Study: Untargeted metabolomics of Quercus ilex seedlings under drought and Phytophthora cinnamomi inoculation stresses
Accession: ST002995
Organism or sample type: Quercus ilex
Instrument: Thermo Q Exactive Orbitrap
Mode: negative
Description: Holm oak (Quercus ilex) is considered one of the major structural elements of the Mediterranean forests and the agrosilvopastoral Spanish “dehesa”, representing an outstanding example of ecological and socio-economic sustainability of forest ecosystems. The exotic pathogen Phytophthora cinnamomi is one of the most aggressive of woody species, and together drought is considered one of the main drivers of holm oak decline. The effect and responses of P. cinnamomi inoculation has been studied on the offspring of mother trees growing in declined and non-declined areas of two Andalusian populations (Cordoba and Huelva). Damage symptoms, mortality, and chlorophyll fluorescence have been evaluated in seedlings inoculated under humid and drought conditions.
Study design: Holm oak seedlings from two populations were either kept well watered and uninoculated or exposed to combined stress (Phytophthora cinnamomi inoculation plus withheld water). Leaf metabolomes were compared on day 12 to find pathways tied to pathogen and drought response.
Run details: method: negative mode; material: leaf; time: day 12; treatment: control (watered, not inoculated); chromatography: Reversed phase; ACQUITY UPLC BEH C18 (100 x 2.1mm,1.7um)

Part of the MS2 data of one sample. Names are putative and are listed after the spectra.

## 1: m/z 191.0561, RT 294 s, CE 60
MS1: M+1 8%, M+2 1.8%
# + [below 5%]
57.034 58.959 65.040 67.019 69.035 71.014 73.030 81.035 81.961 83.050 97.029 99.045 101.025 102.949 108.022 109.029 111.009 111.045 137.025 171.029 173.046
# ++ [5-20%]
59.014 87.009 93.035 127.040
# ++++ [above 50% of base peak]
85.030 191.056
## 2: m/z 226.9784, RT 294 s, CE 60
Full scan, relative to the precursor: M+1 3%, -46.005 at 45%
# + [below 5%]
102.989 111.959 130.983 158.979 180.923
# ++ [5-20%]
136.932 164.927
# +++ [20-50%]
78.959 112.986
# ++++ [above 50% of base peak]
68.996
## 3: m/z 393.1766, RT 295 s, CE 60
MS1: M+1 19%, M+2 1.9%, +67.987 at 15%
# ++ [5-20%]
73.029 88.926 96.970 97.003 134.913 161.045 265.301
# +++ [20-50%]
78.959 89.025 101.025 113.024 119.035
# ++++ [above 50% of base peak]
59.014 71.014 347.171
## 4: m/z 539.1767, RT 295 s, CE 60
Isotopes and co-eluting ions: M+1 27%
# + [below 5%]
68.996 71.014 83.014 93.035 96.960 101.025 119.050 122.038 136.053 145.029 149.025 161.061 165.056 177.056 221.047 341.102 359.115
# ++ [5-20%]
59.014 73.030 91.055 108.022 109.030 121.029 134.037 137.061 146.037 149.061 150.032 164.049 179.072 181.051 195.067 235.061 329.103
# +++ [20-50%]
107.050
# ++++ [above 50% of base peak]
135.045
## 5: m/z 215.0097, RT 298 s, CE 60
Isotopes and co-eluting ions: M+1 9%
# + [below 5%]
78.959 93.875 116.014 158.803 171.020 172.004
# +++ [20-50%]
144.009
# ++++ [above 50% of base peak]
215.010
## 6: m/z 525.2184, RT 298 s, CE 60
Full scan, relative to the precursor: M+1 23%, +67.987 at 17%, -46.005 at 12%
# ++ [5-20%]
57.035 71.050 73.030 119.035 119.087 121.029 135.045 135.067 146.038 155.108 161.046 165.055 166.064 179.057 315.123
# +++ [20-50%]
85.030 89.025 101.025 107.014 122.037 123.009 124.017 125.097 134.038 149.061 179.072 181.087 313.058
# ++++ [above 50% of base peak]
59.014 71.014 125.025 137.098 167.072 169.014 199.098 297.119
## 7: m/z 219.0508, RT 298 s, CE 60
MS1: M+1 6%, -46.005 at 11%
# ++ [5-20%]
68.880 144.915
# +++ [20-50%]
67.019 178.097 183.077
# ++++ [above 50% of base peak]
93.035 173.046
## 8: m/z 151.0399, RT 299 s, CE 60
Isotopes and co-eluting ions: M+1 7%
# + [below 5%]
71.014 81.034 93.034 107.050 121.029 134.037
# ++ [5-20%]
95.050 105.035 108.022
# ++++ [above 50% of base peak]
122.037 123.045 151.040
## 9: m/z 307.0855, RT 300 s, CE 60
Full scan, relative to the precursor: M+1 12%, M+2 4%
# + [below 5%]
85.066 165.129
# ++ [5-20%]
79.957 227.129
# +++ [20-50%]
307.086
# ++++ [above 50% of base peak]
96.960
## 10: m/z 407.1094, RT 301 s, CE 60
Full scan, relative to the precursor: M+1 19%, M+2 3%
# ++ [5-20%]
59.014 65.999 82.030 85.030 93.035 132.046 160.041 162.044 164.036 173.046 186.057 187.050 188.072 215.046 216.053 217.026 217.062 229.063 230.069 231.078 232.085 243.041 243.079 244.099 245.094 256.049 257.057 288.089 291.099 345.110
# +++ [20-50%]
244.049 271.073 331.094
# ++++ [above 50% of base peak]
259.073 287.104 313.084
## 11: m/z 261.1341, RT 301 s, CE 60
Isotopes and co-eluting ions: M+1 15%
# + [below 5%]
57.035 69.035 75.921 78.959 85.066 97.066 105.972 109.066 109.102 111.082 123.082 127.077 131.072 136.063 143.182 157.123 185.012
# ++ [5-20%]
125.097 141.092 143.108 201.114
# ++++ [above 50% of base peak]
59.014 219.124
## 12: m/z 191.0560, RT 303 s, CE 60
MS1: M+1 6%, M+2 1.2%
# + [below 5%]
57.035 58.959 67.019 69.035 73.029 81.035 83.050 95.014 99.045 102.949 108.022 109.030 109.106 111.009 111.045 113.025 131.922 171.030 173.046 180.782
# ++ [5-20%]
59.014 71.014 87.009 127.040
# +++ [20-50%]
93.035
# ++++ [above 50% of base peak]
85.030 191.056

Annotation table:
1 (191.0561): [M-H]- of Quinic acid (C7H12O6); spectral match. O=C(O)C1(O)CC(O)C(O)C(O)C1.
Annotated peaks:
191.056 C7H11O6- precursor
173.046 C7H9O5-
137.025 C7H5O3-
127.040 C6H7O3-
111.045 C6H7O2-
109.029 C6H5O2-
101.025 C4H5O3-
99.045 C5H7O2-
97.029 C5H5O2-
93.035 C6H5O-
87.009 C3H3O3-
85.030 C4H5O2-
83.050 C5H7O-
81.035 C5H5O-
73.030 C3H5O2-
71.014 C3H3O2-
69.035 C4H5O-
67.019 C4H3O-
59.014 C2H3O2- acetate or sugar cross-ring ion
57.034 C3H5O-
2 (226.9784): Ion formula C4HF6O4-; adduct and structure open. Class: Carboxylic acids and derivatives.
Annotated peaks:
112.986 C2F3O2-
68.996 CF3-
3 (393.1766): Ion formula C17H29O10-; adduct and structure open.
Annotated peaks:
347.171 C16H27O8-
161.045 C6H9O5-
119.035 C4H7O4-
113.024 C5H5O3-
101.025 C4H5O3-
89.025 C3H5O3-
73.029 C3H5O2-
71.014 C3H3O2-
59.014 C2H3O2-
4 (539.1767): Ion C25H31O13-, likely [M-H]- of C25H32O13; structure open.
Annotated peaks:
329.103 C18H17O6-
235.061 C12H11O5-
195.067 C10H11O4-
181.051 C9H9O4-
179.072 C10H11O3-
149.061 C9H9O2-
146.037 C9H6O2-•
137.061 C8H9O2-
135.045 C8H7O2-
134.037 C8H6O2-•
121.029 C7H5O2-
109.030 C6H5O2-
107.050 C7H7O-
91.055 C7H7-
73.030 C3H5O2-
59.014 C2H3O2-
5 (215.0097): Ion C10H3N2O4-, likely [M-H]- of C10H4N2O4; structure open.
Structure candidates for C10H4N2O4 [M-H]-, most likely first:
0.49 pyrrolo[3,4-f]isoindole-1,3,5,7-tetrone, O=c1[nH]c(=O)c2cc3c(=O)[nH]c(=O)c3cc12
0.11 pyrrolo[3,4-e]isoindole-1,3,6,8-tetrone, O=c1[nH]c(=O)c2c1ccc1c(=O)[nH]c(=O)c12
0.04 3,5-diiminofuro[3,4-f][2]benzofuran-1,7-dione, N=c1oc(=O)c2cc3c(=O)oc(=N)c3cc12
0.36 none of these
6 (525.2184): Tentative composition C22H37O14-.
Annotated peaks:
297.119 C11H21O9-
199.098 C10H15O4-
181.087 C10H13O3-
179.072 C10H11O3-
179.057 C6H11O6-
169.014 C7H5O5-
167.072 C9H11O3-
166.064 C9H10O3-•
165.055 C9H9O3-
161.046 C6H9O5-
155.108 C9H15O2-
149.061 C9H9O2-
146.038 C9H6O2-•
137.098 C9H13O-
135.067 C5H11O4-
135.045 C8H7O2-
134.038 C8H6O2-•
125.097 C8H13O-
125.025 C6H5O3-
124.017 C6H4O3-•
122.037 C7H6O2-•
121.029 C7H5O2-
119.087 C9H11-
119.035 C4H7O4-
101.025 C4H5O3-
89.025 C3H5O3-
85.030 C4H5O2-
73.030 C3H5O2-
71.050 C4H7O-
71.014 C3H3O2-
59.014 C2H3O2-
57.035 C3H5O-
7 (219.0508): Ion formula C8H11O7-; adduct and structure open.
Annotated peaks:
173.046 C7H9O5-
93.035 C6H5O-
67.019 C4H3O-
8 (151.0399): Ion formula C8H7O3-; adduct and structure open.
Annotated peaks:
151.040 C8H7O3- precursor
123.045 C7H7O2-
122.037 C7H6O2-•
105.035 C7H5O-
95.050 C6H7O-
9 (307.0855): Ion C12H19O7S-, likely [M-H]- of C12H20O7S; structure open.
Annotated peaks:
307.086 C12H19O7S- precursor
227.129 C12H19O4-
96.960 HO4S-
10 (407.1094): Ion C18H19N2O9-, likely [M-H]- of C18H20N2O9; structure open.
Annotated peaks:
345.110 C17H17N2O6-
331.094 C16H15N2O6-
313.084 C16H13N2O5-
291.099 C14H15N2O5-
288.089 C15H14NO5-
287.104 C15H15N2O4-
271.073 C14H11N2O4-
259.073 C13H11N2O4-
257.057 C13H9N2O4-
245.094 C13H13N2O3-
244.099 C14H14NO3-
244.049 C12H8N2O4-•
243.041 C12H7N2O4-
231.078 C12H11N2O3-
229.063 C12H9N2O3-
217.062 C11H9N2O3-
215.046 C11H7N2O3-
188.072 C11H10NO2-
186.057 C11H8NO2-
173.046 C7H9O5-
164.036 C8H6NO3-
160.041 C9H6NO2-
132.046 C8H6NO-
93.035 C6H5O-
85.030 C4H5O2-
82.030 C4H4NO-
65.999 C3NO-
59.014 C2H3O2-
11 (261.1341): Ion C12H21O6-, likely [M-H]- of C12H22O6; structure open.
Annotated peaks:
219.124 C10H19O5-
201.114 C10H17O4-
143.108 C8H15O2-
141.092 C8H13O2-
125.097 C8H13O-
111.082 C7H11O-
59.014 C2H3O2-
57.035 C3H5O-
12 (191.0560): [M-H]-, C7H12O6, O=C(O)C1(O)CC(O)C(O)C(O)C1, Quinic acid [level 2]. Belongs to Organic oxygen compounds / Organooxygen compounds.
Annotated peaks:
191.056 C7H11O6- precursor
173.046 C7H9O5-
127.040 C6H7O3-
113.025 C5H5O3-
111.045 C6H7O2-
109.030 C6H5O2-
99.045 C5H7O2-
93.035 C6H5O-
87.009 C3H3O3-
85.030 C4H5O2-
83.050 C5H7O-
81.035 C5H5O-
73.029 C3H5O2-
71.014 C3H3O2-
69.035 C4H5O-
67.019 C4H3O-
59.014 C2H3O2- acetate or sugar cross-ring ion
57.035 C3H5O-
